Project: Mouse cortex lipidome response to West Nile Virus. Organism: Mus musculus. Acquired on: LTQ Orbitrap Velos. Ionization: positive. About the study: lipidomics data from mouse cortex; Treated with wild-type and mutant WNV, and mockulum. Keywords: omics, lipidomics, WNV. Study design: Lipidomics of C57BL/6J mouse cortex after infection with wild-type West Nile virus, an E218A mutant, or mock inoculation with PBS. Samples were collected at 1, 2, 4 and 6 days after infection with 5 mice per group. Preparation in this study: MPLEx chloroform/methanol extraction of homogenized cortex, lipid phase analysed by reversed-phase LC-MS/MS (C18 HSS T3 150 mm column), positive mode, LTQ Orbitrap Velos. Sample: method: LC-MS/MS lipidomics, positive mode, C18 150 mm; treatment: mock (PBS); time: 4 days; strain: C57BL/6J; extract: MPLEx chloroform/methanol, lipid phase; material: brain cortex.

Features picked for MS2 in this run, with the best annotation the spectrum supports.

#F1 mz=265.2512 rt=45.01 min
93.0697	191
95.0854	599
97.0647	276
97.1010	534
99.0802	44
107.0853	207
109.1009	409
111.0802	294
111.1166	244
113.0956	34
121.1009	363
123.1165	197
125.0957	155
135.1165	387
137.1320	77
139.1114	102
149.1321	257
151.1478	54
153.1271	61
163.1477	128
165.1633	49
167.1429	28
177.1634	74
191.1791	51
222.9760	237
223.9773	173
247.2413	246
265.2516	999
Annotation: The ion is C18H33O+. Likely class: Fatty Acyls.
Peaks:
  93.0697 = C7H9+
  95.0854 = C7H11+
  97.0647 = C6H9O+
  97.1010 = C7H13+
  99.0802 = C6H11O+
  107.0853 = C8H11+
  109.1009 = C8H13+
  111.0802 = C7H11O+
  111.1166 = C8H15+
  113.0956 = C7H13O+
  121.1009 = C9H13+
  123.1165 = C9H15+
  125.0957 = C8H13O+
  135.1165 = C10H15+
  137.1320 = C10H17+
  139.1114 = C9H15O+
  149.1321 = C11H17+
  151.1478 = C11H19+
  153.1271 = C10H17O+
  163.1477 = C12H19+
  165.1633 = C12H21+
  167.1429 = C11H19O+
  177.1634 = C13H21+
  191.1791 = C14H23+
  247.2413 = C18H31+
  265.2516 = C18H33O+ precursor

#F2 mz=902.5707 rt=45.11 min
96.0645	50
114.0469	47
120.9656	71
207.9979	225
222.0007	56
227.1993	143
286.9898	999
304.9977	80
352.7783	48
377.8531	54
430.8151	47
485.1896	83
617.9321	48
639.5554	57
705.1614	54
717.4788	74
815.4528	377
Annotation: [M+NH4]+ of PI 38:5, C47H81O13P. Another ion of the same compound would help confirm this.
Peaks:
  222.0007 = C2H9NO9P+
  227.1993 = C14H27O2+
  639.5554 = C39H75O6+

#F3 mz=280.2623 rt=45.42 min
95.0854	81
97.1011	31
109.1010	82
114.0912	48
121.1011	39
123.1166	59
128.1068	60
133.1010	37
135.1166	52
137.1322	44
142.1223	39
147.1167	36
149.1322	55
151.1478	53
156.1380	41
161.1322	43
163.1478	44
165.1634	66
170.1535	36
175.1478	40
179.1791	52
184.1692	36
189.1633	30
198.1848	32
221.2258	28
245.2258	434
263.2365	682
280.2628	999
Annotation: The ion is C18H34NO+. Likely class: Fatty Acyls.
Peaks:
  95.0854 = C7H11+
  97.1011 = C7H13+
  109.1010 = C8H13+
  114.0912 = C6H12NO+
  121.1011 = C9H13+
  123.1166 = C9H15+
  128.1068 = C7H14NO+
  133.1010 = C10H13+
  135.1166 = C10H15+
  137.1322 = C10H17+
  142.1223 = C8H16NO+
  147.1167 = C11H15+
  149.1322 = C11H17+
  151.1478 = C11H19+
  156.1380 = C9H18NO+
  163.1478 = C12H19+
  165.1634 = C12H21+
  170.1535 = C10H20NO+
  179.1791 = C13H23+
  184.1692 = C11H22NO+
  198.1848 = C12H24NO+
  221.2258 = C16H29+
  245.2258 = C18H29+
  263.2365 = C18H31O+
  280.2628 = C18H34NO+ precursor

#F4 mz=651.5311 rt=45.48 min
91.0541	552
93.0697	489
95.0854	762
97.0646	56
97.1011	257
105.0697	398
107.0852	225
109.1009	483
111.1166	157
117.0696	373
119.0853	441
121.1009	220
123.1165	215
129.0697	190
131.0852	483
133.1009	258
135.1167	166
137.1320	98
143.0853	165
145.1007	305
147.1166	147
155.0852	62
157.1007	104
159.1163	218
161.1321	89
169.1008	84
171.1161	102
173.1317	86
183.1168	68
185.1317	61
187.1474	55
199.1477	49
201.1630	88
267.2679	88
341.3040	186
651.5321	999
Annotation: Ion C43H71O4+, likely [M+H-H2O]+ of C43H72O5; structure open. Likely class: Glycerolipids.
Peaks:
  91.0541 = C7H7+
  93.0697 = C7H9+
  95.0854 = C7H11+
  97.0646 = C6H9O+
  97.1011 = C7H13+
  105.0697 = C8H9+
  107.0852 = C8H11+
  109.1009 = C8H13+
  111.1166 = C8H15+
  117.0696 = C9H9+
  119.0853 = C9H11+
  121.1009 = C9H13+
  123.1165 = C9H15+
  129.0697 = C10H9+
  131.0852 = C10H11+
  133.1009 = C10H13+
  135.1167 = C10H15+
  137.1320 = C10H17+
  143.0853 = C11H11+
  145.1007 = C11H13+
  147.1166 = C11H15+
  155.0852 = C12H11+
  157.1007 = C12H13+
  159.1163 = C12H15+
  161.1321 = C12H17+
  169.1008 = C13H13+
  171.1161 = C13H15+
  173.1317 = C13H17+
  183.1168 = C14H15+
  185.1317 = C14H17+
  187.1474 = C14H19+
  199.1477 = C15H19+
  201.1630 = C15H21+
  267.2679 = C18H35O+
  341.3040 = C21H41O3+
  651.5321 = C43H71O4+ precursor

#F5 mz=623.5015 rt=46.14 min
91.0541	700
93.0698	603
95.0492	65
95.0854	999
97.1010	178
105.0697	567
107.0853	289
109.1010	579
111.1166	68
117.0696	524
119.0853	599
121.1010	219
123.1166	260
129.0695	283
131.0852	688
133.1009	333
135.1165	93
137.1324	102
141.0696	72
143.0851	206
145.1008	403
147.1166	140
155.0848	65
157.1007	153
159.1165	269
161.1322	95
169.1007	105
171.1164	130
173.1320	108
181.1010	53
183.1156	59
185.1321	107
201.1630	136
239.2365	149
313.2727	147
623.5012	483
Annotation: Ion C41H67O4+, likely [M+H-H2O]+ of C41H68O5; structure open. Likely class: Glycerolipids.
Peaks:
  91.0541 = C7H7+
  93.0698 = C7H9+
  95.0492 = C6H7O+
  95.0854 = C7H11+
  97.1010 = C7H13+
  105.0697 = C8H9+
  107.0853 = C8H11+
  109.1010 = C8H13+
  111.1166 = C8H15+
  117.0696 = C9H9+
  119.0853 = C9H11+
  121.1010 = C9H13+
  123.1166 = C9H15+
  129.0695 = C10H9+
  131.0852 = C10H11+
  133.1009 = C10H13+
  135.1165 = C10H15+
  137.1324 = C10H17+
  141.0696 = C11H9+
  143.0851 = C11H11+
  145.1008 = C11H13+
  147.1166 = C11H15+
  155.0848 = C12H11+
  157.1007 = C12H13+
  159.1165 = C12H15+
  161.1322 = C12H17+
  169.1007 = C13H13+
  171.1164 = C13H15+
  173.1320 = C13H17+
  181.1010 = C14H13+
  183.1156 = C14H15+
  185.1321 = C14H17+
  201.1630 = C15H21+
  239.2365 = C16H31O+
  313.2727 = C19H37O3+
  623.5012 = C41H67O4+ precursor

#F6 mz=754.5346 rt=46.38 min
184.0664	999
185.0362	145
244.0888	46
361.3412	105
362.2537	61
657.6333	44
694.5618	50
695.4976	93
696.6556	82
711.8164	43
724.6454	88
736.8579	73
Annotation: No annotation.

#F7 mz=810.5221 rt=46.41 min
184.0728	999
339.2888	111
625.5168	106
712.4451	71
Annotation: Ion C44H77NO10P+, likely [M+H]+ of C44H76NO10P; structure open. Likely class: Glycerophospholipids.
Peaks:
  184.0728 = C5H15NO4P+
  339.2888 = C21H39O3+

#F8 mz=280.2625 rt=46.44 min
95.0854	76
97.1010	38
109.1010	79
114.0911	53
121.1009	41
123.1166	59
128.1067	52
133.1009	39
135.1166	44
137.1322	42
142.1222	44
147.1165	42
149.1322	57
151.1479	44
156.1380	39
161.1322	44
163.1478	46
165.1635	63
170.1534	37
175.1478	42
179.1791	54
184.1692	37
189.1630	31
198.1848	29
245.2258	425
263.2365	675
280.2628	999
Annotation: The ion is C18H34NO+. Likely class: Fatty Acyls.
Peaks:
  95.0854 = C7H11+
  97.1010 = C7H13+
  109.1010 = C8H13+
  114.0911 = C6H12NO+
  121.1009 = C9H13+
  123.1166 = C9H15+
  128.1067 = C7H14NO+
  133.1009 = C10H13+
  135.1166 = C10H15+
  137.1322 = C10H17+
  142.1222 = C8H16NO+
  147.1165 = C11H15+
  149.1322 = C11H17+
  151.1479 = C11H19+
  156.1380 = C9H18NO+
  163.1478 = C12H19+
  165.1635 = C12H21+
  170.1534 = C10H20NO+
  179.1791 = C13H23+
  184.1692 = C11H22NO+
  198.1848 = C12H24NO+
  245.2258 = C18H29+
  263.2365 = C18H31O+
  280.2628 = C18H34NO+ precursor

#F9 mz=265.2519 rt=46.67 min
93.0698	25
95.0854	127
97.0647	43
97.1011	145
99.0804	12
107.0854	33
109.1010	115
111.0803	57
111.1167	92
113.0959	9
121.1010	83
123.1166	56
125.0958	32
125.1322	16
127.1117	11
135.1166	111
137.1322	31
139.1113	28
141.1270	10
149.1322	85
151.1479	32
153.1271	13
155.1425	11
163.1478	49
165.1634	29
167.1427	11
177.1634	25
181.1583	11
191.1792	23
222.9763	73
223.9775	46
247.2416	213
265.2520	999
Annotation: The ion is C18H33O+. Likely class: Fatty Acyls.
Peaks:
  93.0698 = C7H9+
  95.0854 = C7H11+
  97.0647 = C6H9O+
  97.1011 = C7H13+
  99.0804 = C6H11O+
  107.0854 = C8H11+
  109.1010 = C8H13+
  111.0803 = C7H11O+
  111.1167 = C8H15+
  113.0959 = C7H13O+
  121.1010 = C9H13+
  123.1166 = C9H15+
  125.0958 = C8H13O+
  125.1322 = C9H17+
  127.1117 = C8H15O+
  135.1166 = C10H15+
  137.1322 = C10H17+
  139.1113 = C9H15O+
  141.1270 = C9H17O+
  149.1322 = C11H17+
  151.1479 = C11H19+
  153.1271 = C10H17O+
  155.1425 = C10H19O+
  163.1478 = C12H19+
  165.1634 = C12H21+
  167.1427 = C11H19O+
  177.1634 = C13H21+
  181.1583 = C12H21O+
  191.1792 = C14H23+
  247.2416 = C18H31+
  265.2520 = C18H33O+ precursor

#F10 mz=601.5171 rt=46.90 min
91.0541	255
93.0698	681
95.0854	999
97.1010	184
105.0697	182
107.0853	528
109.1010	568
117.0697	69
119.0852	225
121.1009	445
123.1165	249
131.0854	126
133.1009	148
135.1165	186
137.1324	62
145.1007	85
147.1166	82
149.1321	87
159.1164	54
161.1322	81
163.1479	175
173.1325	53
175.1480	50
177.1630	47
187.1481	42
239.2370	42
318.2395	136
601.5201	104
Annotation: Ion C39H69O4+, likely [M+H-H2O]+ of C39H70O5; structure open. Likely class: Glycerolipids.
Peaks:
  91.0541 = C7H7+
  93.0698 = C7H9+
  95.0854 = C7H11+
  97.1010 = C7H13+
  105.0697 = C8H9+
  107.0853 = C8H11+
  109.1010 = C8H13+
  117.0697 = C9H9+
  119.0852 = C9H11+
  121.1009 = C9H13+
  123.1165 = C9H15+
  131.0854 = C10H11+
  133.1009 = C10H13+
  135.1165 = C10H15+
  137.1324 = C10H17+
  145.1007 = C11H13+
  147.1166 = C11H15+
  149.1321 = C11H17+
  159.1164 = C12H15+
  161.1322 = C12H17+
  163.1479 = C12H19+
  173.1325 = C13H17+
  175.1480 = C13H19+
  177.1630 = C13H21+
  187.1481 = C14H19+
  239.2370 = C16H31O+
  601.5201 = C39H69O4+ precursor

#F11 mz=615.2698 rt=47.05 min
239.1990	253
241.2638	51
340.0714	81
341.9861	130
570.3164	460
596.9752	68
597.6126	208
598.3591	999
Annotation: No confident match or formula.

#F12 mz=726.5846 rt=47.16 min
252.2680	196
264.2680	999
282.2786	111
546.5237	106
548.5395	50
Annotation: hexosylceramide; HexCer 18:1;O2/18:1; C42H79NO8; [M+H]+. Double-bond positions are not determined.
Peaks:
  252.2680 = C17H34N+
  264.2680 = C18H34N+
  282.2786 = C18H36NO+
  546.5237 = C36H68NO2+
  548.5395 = C36H70NO2+

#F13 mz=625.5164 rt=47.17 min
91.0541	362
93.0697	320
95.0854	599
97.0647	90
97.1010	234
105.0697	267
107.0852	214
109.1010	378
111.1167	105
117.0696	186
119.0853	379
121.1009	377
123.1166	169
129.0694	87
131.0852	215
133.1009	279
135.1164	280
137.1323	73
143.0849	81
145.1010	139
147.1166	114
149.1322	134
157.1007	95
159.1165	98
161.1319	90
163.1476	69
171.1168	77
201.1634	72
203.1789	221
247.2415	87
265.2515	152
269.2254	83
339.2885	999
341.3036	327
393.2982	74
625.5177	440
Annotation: Ion C41H69O4+, likely [M+H-H2O]+ of C41H70O5; structure open. Likely class: Glycerolipids.
Peaks:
  91.0541 = C7H7+
  93.0697 = C7H9+
  95.0854 = C7H11+
  97.0647 = C6H9O+
  97.1010 = C7H13+
  105.0697 = C8H9+
  107.0852 = C8H11+
  109.1010 = C8H13+
  111.1167 = C8H15+
  117.0696 = C9H9+
  119.0853 = C9H11+
  121.1009 = C9H13+
  123.1166 = C9H15+
  129.0694 = C10H9+
  131.0852 = C10H11+
  133.1009 = C10H13+
  135.1164 = C10H15+
  137.1323 = C10H17+
  143.0849 = C11H11+
  145.1010 = C11H13+
  147.1166 = C11H15+
  149.1322 = C11H17+
  157.1007 = C12H13+
  159.1165 = C12H15+
  161.1319 = C12H17+
  163.1476 = C12H19+
  171.1168 = C13H15+
  201.1634 = C15H21+
  203.1789 = C15H23+
  247.2415 = C18H31+
  265.2515 = C18H33O+
  269.2254 = C20H29+
  339.2885 = C21H39O3+
  341.3036 = C21H41O3+
  393.2982 = C24H41O4+
  625.5177 = C41H69O4+ precursor

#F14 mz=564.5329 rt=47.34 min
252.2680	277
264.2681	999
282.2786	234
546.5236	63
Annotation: Cer 18:1;O2/18:1, C36H69NO3, [M+H]+; ceramide by its class-specific fragments. Double-bond positions are not determined.
Peaks:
  252.2680 = C17H34N+
  264.2681 = C18H34N+
  282.2786 = C18H36NO+
  546.5236 = C36H68NO2+

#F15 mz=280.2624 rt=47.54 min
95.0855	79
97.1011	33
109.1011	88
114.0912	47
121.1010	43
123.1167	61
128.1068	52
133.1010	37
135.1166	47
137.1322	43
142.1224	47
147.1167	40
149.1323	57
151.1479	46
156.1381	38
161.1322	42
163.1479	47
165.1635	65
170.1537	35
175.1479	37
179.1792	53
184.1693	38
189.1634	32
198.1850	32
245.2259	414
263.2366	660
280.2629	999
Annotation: The ion is C18H34NO+. Likely class: Fatty Acyls.
Peaks:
  95.0855 = C7H11+
  97.1011 = C7H13+
  109.1011 = C8H13+
  114.0912 = C6H12NO+
  121.1010 = C9H13+
  123.1167 = C9H15+
  128.1068 = C7H14NO+
  133.1010 = C10H13+
  135.1166 = C10H15+
  137.1322 = C10H17+
  142.1224 = C8H16NO+
  147.1167 = C11H15+
  149.1323 = C11H17+
  151.1479 = C11H19+
  156.1381 = C9H18NO+
  163.1479 = C12H19+
  165.1635 = C12H21+
  170.1537 = C10H20NO+
  179.1792 = C13H23+
  184.1693 = C11H22NO+
  198.1850 = C12H24NO+
  245.2259 = C18H29+
  263.2366 = C18H31O+
  280.2629 = C18H34NO+ precursor

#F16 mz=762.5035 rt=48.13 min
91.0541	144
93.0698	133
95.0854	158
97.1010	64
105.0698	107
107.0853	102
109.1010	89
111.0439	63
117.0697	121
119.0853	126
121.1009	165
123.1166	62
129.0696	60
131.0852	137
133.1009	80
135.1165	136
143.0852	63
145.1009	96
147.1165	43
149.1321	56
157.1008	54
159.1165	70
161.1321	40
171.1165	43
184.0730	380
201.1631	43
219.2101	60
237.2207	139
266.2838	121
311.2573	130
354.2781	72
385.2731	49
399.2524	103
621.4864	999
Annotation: The ion is C43H73NO8P+. Likely class: Glycerophospholipids.
Peaks:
  91.0541 = C7H7+
  93.0698 = C7H9+
  95.0854 = C7H11+
  97.1010 = C7H13+
  105.0698 = C8H9+
  107.0853 = C8H11+
  109.1010 = C8H13+
  111.0439 = C6H7O2+
  117.0697 = C9H9+
  119.0853 = C9H11+
  121.1009 = C9H13+
  123.1166 = C9H15+
  129.0696 = C10H9+
  131.0852 = C10H11+
  133.1009 = C10H13+
  135.1165 = C10H15+
  143.0852 = C11H11+
  145.1009 = C11H13+
  147.1165 = C11H15+
  149.1321 = C11H17+
  157.1008 = C12H13+
  159.1165 = C12H15+
  161.1321 = C12H17+
  171.1165 = C13H15+
  184.0730 = C5H15NO4P+
  201.1631 = C15H21+
  219.2101 = C16H27+
  237.2207 = C16H29O+
  266.2838 = C18H36N+
  311.2573 = C19H35O3+
  385.2731 = C25H37O3+
  399.2524 = C25H35O4+
  621.4864 = C41H65O4+

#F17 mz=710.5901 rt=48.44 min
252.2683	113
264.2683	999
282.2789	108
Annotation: The ion is C42H80NO7+. Likely class: Sphingolipids.
Peaks:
  252.2683 = C17H34N+
  264.2683 = C18H34N+
  282.2789 = C18H36NO+

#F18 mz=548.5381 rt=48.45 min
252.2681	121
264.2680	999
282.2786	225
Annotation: ceramide; Cer 18:1;O2/18:0; C36H71NO3; [M+H-H2O]+. Double-bond positions are not determined.
Peaks:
  252.2681 = C17H34N+
  264.2680 = C18H34N+
  282.2786 = C18H36NO+
